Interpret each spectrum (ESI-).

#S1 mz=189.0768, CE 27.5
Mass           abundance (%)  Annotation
99.082         23             C6H11O- loss of C2H2O4
127.076        28             C7H11O2- loss of CH2O3
129.056        100            C6H9O3- loss of C2H4O2
145.087        5              C7H13O3- loss of CO2
171.066        6              C8H11O4- loss of H2O
189.077        46             precursor
What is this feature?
Composition C8H13O5-; not identified further.

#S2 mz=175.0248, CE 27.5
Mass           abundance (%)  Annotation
59.014         37             C2H3O2-
71.014         38             C3H3O2-
87.009         87             C3H3O3- loss of C3H4O3
115.004        100            C4H3O4- loss of C2H4O2
175.025        32             precursor
Identity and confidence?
[M-H]-, C6H8O6, O=C1OC(C(O)CO)C(O)=C1O, Ascorbic acid [level 2] Could also be OCC(O)c1oc(O)c(O)c1O.

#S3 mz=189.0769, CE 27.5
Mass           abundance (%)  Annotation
99.082         23             C6H11O- loss of C2H2O4
127.077        26             C7H11O2- loss of CH2O3
129.056        100            C6H9O3- loss of C2H4O2
171.066        5              C8H11O4- loss of H2O
189.077        44             precursor
Annotation?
Composition C8H13O5-; not identified further.

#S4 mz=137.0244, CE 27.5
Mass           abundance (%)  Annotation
65.039         1              C5H5- loss of C2O3
69.035         1
81.035         2              C5H5O- loss of C2O2
83.014         4              C4H3O2- loss of C3H2O
93.035         25             C6H5O- loss of CO2
108.022        5              C6H4O2-•
109.029        6              C6H5O2- loss of CO
137.024        100            precursor
What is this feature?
C7H5O3- fits the precursor and fragments; [M-H]- of C7H6O3. Structure not assigned.

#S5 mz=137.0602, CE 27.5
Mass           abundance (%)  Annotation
81.035         100            C5H5O- loss of C3H4O
93.035         32             C6H5O- loss of C2H4O
93.046         7
99.926         8
108.022        12             C6H4O2-•
137.061        87             precursor
What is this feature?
Composition C8H9O2-; not identified further.

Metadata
Species named by the depositors: Ardisia japonica
Instrument: Q Exactive
Study: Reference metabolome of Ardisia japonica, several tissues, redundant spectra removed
